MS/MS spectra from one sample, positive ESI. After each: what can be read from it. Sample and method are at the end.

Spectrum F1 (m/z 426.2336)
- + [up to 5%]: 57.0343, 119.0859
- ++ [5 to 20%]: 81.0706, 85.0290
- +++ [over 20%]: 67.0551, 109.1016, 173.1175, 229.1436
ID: Likely formula C18H32O10 ([M+NH4]+, ion C18H36NO10+). CE 27.5.
Peaks:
- 57.0343 = C3H5O+
- 67.0551 = C5H7+
- 81.0706 = C6H9+
- 85.0290 = C4H5O2+
- 109.1016 = C8H13+
- 119.0859 = C9H11+
- 173.1175 = C9H17O3+
- 229.1436 = C12H21O4+

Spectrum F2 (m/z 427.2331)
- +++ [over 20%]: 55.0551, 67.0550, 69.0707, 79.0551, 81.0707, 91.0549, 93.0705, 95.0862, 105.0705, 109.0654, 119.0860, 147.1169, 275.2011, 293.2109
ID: Composition C22H35O8+; not identified further. CE 27.5.
Peaks:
- 55.0551 = C4H7+
- 67.0550 = C5H7+
- 69.0707 = C5H9+
- 79.0551 = C6H7+
- 81.0707 = C6H9+
- 91.0549 = C7H7+
- 93.0705 = C7H9+
- 95.0862 = C7H11+
- 105.0705 = C8H9+
- 109.0654 = C7H9O+
- 119.0860 = C9H11+
- 147.1169 = C11H15+
- 275.2011 = C18H27O2+
- 293.2109 = C18H29O3+

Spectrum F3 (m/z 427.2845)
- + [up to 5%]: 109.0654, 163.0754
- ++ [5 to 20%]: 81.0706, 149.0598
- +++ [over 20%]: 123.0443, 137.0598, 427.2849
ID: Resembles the [M+H]+ spectrum of 5-[(Z)-14-(3,5-dihydroxyphenyl)tetradec-10-enyl]benzene-1,3-diol (Oc1cc(O)cc(CCCC=CCCCCCCCCCc2cc(O)cc(O)c2)c1, m/z 413.2686); the precursor differs by +CH2. (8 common, 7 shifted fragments) So [M+H]+ of C27H38O4. Treat the relationship as a lead only. CE 27.5.
Peaks:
- 81.0706 = C6H9+
- 109.0654 = C7H9O+
- 123.0443 = C7H7O2+
- 137.0598 = C8H9O2+
- 149.0598 = C9H9O2+
- 163.0754 = C10H11O2+
- 427.2849 = C27H39O4+ (precursor)

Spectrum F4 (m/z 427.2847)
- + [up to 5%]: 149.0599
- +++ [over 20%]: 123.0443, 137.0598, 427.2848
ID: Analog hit: 5-[(Z)-14-(3,5-dihydroxyphenyl)tetradec-10-enyl]benzene-1,3-diol | Oc1cc(O)cc(CCCC=CCCCCCCCCCc2cc(O)cc(O)c2)c1 | [M+H]+ | delta +14.0157 | +CH2. (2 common, 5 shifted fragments) That gives C27H38O4 ([M+H]+). Suggests one more CH2 (methylated form or homolog). The link is tentative. CE 27.5.
Peaks:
- 123.0443 = C7H7O2+
- 137.0598 = C8H9O2+
- 149.0599 = C9H9O2+
- 427.2848 = C27H39O4+ (precursor)

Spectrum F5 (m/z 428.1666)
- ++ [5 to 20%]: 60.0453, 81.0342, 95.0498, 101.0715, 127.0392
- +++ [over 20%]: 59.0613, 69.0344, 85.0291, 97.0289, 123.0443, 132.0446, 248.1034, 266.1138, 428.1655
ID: Likely formula C18H25N3O9 ([M+H]+, ion C18H26N3O9+). CE 27.5.
Candidates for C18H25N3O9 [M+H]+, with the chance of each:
- OCC(O)C(OC1OC(CO)C(O)C(O)C1O)C(O)c1cnn(-c2ccccc2)n1 (0.11)
- other (0.89)
Peaks:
- 59.0613 = C2H7N2+
- 60.0453 = C2H6NO+
- 69.0344 = C4H5O+
- 81.0342 = C5H5O+
- 85.0291 = C4H5O2+
- 95.0498 = C6H7O+
- 97.0289 = C5H5O2+
- 101.0715 = C4H9N2O+
- 123.0443 = C7H7O2+
- 127.0392 = C6H7O3+
- 132.0446 = C8H6NO+
- 248.1034 = C12H14N3O3+
- 266.1138 = C12H16N3O4+
- 428.1655 = C18H26N3O9+ (precursor)

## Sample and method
Organism listed for the study: Macadamia ternifolia
Acquired on: Q Exactive
Project: Reference metabolome of Macadamia ternifolia, several tissues, redundant spectra removed
